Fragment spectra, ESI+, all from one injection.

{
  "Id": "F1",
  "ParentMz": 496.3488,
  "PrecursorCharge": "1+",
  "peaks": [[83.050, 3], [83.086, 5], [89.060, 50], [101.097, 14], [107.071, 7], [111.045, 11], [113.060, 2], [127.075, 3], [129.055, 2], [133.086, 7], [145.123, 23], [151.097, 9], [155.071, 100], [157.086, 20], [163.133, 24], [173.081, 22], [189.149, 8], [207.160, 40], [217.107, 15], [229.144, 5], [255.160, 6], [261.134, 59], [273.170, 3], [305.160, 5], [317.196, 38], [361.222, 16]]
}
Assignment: Likely formula C24H46O9 ([M+NH4]+, ion C24H50NO9+). Estimated probability 1.00. Observed at 368 s.
Peak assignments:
  m/z 83.086 C6H11+
  m/z 89.060 C4H9O2+
  m/z 101.097 C6H13O+
  m/z 107.071 C4H11O3+
  m/z 111.045 C6H7O2+
  m/z 133.086 C6H13O3+
  m/z 145.123 C8H17O2+
  m/z 151.097 C6H15O4+
  m/z 155.071 C8H11O3+
  m/z 157.086 C8H13O3+
  m/z 163.133 C8H19O3+
  m/z 173.081 C8H13O4+
  m/z 189.149 C10H21O3+
  m/z 207.160 C10H23O4+
  m/z 217.107 C10H17O5+
  m/z 229.144 C12H21O4+
  m/z 255.160 C14H23O4+
  m/z 261.134 C12H21O6+
Candidates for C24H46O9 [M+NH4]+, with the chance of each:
  22% CCCCOCCOCCOCCOC(=O)CCCCC(=O)OCCOCCOCCCC (in silico)
  78% something else

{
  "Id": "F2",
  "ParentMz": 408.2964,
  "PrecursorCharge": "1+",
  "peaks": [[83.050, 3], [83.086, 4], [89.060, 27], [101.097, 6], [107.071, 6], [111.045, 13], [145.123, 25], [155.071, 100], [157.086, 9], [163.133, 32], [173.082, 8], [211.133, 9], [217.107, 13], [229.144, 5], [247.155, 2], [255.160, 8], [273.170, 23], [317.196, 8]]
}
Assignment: Likely formula C20H38O7 ([M+NH4]+, ion C20H42NO7+). Estimated probability 0.99. Observed at 380 s.
Peak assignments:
  m/z 89.060 C4H9O2+
  m/z 101.097 C6H13O+
  m/z 107.071 C4H11O3+
  m/z 111.045 C6H7O2+
  m/z 145.123 C8H17O2+
  m/z 155.071 C8H11O3+
  m/z 157.086 C8H13O3+
  m/z 163.133 C8H19O3+
  m/z 173.082 C8H13O4+
  m/z 211.133 C12H19O3+ (loss of C8H23NO4)
  m/z 217.107 C10H17O5+ (loss of C10H25NO2)
Candidates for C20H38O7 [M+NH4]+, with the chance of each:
  20% CCCCOCCOCCOC(=O)CCCCC(=O)OCCOCCCC (in silico)
  80% something else

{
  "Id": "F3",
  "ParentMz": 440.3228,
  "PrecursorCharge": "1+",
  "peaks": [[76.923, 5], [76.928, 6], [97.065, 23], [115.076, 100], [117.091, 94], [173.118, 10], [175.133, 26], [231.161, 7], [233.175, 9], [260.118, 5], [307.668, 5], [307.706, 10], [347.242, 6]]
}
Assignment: Likely formula C21H42O8 ([M+NH4]+, ion C21H46NO8+). Likely class: Organooxygen compounds. Estimated probability 0.96. Observed at 259 s.
Peak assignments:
  m/z 97.065 C6H9O+
  m/z 115.076 C6H11O2+
  m/z 117.091 C6H13O2+
  m/z 173.118 C9H17O3+
  m/z 175.133 C9H19O3+
  m/z 233.175 C12H25O4+
Candidates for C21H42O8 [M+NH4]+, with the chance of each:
  13% CC(O)COC(C)COC(C)COC(C)COC(C)COC(C)COCC1CO1 (in silico)
  87% something else

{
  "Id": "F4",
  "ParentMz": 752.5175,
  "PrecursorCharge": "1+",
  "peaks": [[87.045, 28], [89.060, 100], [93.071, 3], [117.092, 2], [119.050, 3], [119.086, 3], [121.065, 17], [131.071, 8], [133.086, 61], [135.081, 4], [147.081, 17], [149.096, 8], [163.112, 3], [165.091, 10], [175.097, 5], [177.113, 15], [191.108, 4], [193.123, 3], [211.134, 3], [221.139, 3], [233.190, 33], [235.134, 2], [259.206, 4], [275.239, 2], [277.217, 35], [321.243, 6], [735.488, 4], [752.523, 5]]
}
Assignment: Likely formula C38H70O13 ([M+NH4]+, ion C38H74NO13+). Estimated probability 0.95. Observed at 364 s.
Peak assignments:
  m/z 87.045 C4H7O2+
  m/z 89.060 C4H9O2+
  m/z 121.065 C8H9O+
  m/z 131.071 C6H11O3+
  m/z 133.086 C6H13O3+
  m/z 135.081 C9H11O+
  m/z 147.081 C10H11O+
  m/z 149.096 C10H13O+
  m/z 165.091 C10H13O2+
  m/z 175.097 C8H15O4+
  m/z 177.113 C8H17O4+
  m/z 233.190 C16H25O+
  m/z 259.206 C18H27O+
  m/z 277.217 C18H29O2+
  m/z 752.523 C38H74NO13+ (precursor)
Candidates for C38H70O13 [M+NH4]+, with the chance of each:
  48% CC(C)(C)CC(C)(C)c1ccc(OCCOCCOCCOCCOCCOCCOCCOCCOCCOCCOCCOCCO)cc1
  12% CCCCCCCCc1ccc(OCCOCCOCCOCCOCCOCCOCCOCCOCCOCCOCCOCCO)cc1
  40% something else

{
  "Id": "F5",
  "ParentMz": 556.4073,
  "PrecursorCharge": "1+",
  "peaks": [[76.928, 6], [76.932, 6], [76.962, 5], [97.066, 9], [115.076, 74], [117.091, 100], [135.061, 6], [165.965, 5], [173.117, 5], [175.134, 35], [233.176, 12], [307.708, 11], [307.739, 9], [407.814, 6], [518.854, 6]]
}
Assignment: Likely formula C27H54O10 ([M+NH4]+, ion C27H58NO10+). Estimated probability 0.93. Observed at 291 s.
Peak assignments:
  m/z 97.066 C6H9O+
  m/z 115.076 C6H11O2+
  m/z 117.091 C6H13O2+
  m/z 173.117 C9H17O3+
  m/z 175.134 C9H19O3+
  m/z 233.176 C12H25O4+

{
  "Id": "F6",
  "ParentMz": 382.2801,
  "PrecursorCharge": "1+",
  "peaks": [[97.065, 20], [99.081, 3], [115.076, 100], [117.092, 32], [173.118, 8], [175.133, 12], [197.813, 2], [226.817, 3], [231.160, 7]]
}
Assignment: Likely formula C18H36O7 ([M+NH4]+, ion C18H40NO7+). Likely class: Organooxygen compounds. Estimated probability 0.99. Observed at 242 s.
Peak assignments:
  m/z 97.065 C6H9O+
  m/z 115.076 C6H11O2+
  m/z 117.092 C6H13O2+
  m/z 173.118 C9H17O3+
  m/z 175.133 C9H19O3+
Candidates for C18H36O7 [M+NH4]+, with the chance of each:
  7% CC(O)COC(C)COC(C)COC(C)COC(C)COCC1CO1 (in silico)
  4% CC(O)COC(C)COCC(C)OCC(C)OCC1COC(C)(C)O1
  3% CC(=O)COCC(C)OCC(C)OCC(C)OCC(C)OCC(C)O (in silico)
  86% something else

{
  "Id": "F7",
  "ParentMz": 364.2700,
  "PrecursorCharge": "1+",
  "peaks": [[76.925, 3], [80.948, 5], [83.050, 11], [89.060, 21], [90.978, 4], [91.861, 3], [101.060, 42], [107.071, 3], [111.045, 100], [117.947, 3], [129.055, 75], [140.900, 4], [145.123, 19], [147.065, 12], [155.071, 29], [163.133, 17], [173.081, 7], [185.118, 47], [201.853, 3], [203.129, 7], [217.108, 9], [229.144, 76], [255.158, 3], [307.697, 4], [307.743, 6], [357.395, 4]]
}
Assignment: Likely formula C18H34O6 ([M+NH4]+, ion C18H38NO6+). Estimated probability 0.99. Observed at 384 s.
Peak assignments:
  m/z 83.050 C5H7O+
  m/z 89.060 C4H9O2+
  m/z 101.060 C5H9O2+
  m/z 111.045 C6H7O2+
  m/z 129.055 C6H9O3+
  m/z 145.123 C8H17O2+
  m/z 147.065 C6H11O4+
  m/z 155.071 C8H11O3+
  m/z 163.133 C8H19O3+
  m/z 173.081 C8H13O4+ (loss of C10H25NO2)
  m/z 185.118 C10H17O3+ (loss of C8H21NO3)
  m/z 203.129 C10H19O4+ (loss of C8H19NO2)
Candidates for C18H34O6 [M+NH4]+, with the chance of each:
  45% 6-O-[2-(2-butoxyethoxy)ethyl] 1-O-butyl hexanedioate, CCCCOCCOCCOC(=O)CCCCC(=O)OCCCC
  55% something else

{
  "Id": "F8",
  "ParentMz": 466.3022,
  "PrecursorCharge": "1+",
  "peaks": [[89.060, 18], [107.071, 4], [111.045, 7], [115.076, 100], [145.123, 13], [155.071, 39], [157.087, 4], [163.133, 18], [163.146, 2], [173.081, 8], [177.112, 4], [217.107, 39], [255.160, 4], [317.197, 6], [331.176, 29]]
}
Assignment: Likely formula C22H40O9 ([M+NH4]+, ion C22H44NO9+). Estimated probability 0.99. Observed at 349 s.
Peak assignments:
  m/z 89.060 C4H9O2+
  m/z 107.071 C4H11O3+
  m/z 111.045 C6H7O2+
  m/z 115.076 C6H11O2+
  m/z 145.123 C8H17O2+
  m/z 155.071 C8H11O3+
  m/z 157.087 C8H13O3+
  m/z 163.133 C8H19O3+
  m/z 173.081 C8H13O4+
  m/z 177.112 C8H17O4+
  m/z 217.107 C10H17O5+
  m/z 317.197 C16H29O6+ (loss of C6H15NO3)
Candidates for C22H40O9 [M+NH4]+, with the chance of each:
  13% CCCCOCCOCCOC(=O)CCCCC(=O)OCCOCCOC(=O)CCC (in silico)
  87% something else

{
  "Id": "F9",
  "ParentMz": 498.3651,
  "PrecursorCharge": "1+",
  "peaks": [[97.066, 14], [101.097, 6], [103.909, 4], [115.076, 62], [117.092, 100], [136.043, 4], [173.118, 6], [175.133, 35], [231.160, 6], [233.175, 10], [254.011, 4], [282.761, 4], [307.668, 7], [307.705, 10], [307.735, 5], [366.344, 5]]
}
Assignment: Likely formula C24H48O9 ([M+NH4]+, ion C24H52NO9+). Estimated probability 0.90. Observed at 276 s.
Peak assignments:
  m/z 97.066 C6H9O+
  m/z 101.097 C6H13O+
  m/z 115.076 C6H11O2+
  m/z 117.092 C6H13O2+
  m/z 173.118 C9H17O3+
  m/z 231.160 C12H23O4+
  m/z 233.175 C12H25O4+

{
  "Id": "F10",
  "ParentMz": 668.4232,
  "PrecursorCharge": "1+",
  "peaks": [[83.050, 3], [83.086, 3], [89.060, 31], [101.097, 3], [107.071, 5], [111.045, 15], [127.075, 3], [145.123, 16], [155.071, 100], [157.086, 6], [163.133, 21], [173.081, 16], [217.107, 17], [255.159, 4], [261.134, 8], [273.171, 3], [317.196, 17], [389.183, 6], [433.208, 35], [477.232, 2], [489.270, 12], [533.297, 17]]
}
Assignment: Likely formula C32H58O13 ([M+NH4]+, ion C32H62NO13+). Likely class: Carboxylic acids and derivatives. Estimated probability 0.98. Observed at 397 s.
Peak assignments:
  m/z 89.060 C4H9O2+
  m/z 107.071 C4H11O3+
  m/z 111.045 C6H7O2+
  m/z 145.123 C8H17O2+
  m/z 155.071 C8H11O3+
  m/z 157.086 C8H13O3+
  m/z 163.133 C8H19O3+
  m/z 173.081 C8H13O4+
  m/z 217.107 C10H17O5+
  m/z 261.134 C12H21O6+
  m/z 317.196 C16H29O6+
Candidates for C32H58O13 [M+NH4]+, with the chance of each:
  20% CCCCOCCOCCOC(=O)CCCCC(=O)OCCOCCOC(=O)CCCCC(=O)OCCOCCOCCCC (in silico)
  80% something else

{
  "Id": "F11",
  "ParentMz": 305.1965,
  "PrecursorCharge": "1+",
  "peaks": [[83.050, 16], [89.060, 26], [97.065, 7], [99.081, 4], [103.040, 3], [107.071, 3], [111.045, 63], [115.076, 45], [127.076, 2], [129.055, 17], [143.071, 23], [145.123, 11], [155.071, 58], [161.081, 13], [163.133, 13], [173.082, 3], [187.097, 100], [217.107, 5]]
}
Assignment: Likely formula C15H28O6 ([M+H]+, ion C15H29O6+). Likely class: Fatty Acyls. Estimated probability 1.00. Observed at 310 s.
Peak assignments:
  m/z 83.050 C5H7O+
  m/z 89.060 C4H9O2+
  m/z 97.065 C6H9O+
  m/z 99.081 C6H11O+
  m/z 111.045 C6H7O2+ (loss of C9H22O4)
  m/z 115.076 C6H11O2+ (loss of C9H18O4)
  m/z 129.055 C6H9O3+ (loss of C9H20O3)
  m/z 143.071 C7H11O3+ (loss of C8H18O3)
  m/z 145.123 C8H17O2+ (loss of C7H12O4)
  m/z 155.071 C8H11O3+ (loss of C7H18O3)
  m/z 161.081 C7H13O4+ (loss of C8H16O2)
  m/z 163.133 C8H19O3+ (loss of C7H10O3)
  m/z 187.097 C9H15O4+ (loss of C6H14O2)

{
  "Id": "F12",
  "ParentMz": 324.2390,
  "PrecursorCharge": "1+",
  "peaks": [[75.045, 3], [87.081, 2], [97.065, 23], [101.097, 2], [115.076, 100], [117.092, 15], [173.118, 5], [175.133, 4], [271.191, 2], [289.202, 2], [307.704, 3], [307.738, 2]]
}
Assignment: Likely formula C15H30O6 ([M+NH4]+, ion C15H34NO6+). Estimated probability 0.97. Observed at 223 s.
Peak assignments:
  m/z 97.065 C6H9O+
  m/z 115.076 C6H11O2+
  m/z 117.092 C6H13O2+
  m/z 173.118 C9H17O3+ (loss of C6H17NO3)

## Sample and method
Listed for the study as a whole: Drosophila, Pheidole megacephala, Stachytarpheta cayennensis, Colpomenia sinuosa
Mass spectrometer: Q Exactive
Extract: methanol-water (7:3)
Latitude and longitude as deposited: 21.64 N, 158.06 W
Method: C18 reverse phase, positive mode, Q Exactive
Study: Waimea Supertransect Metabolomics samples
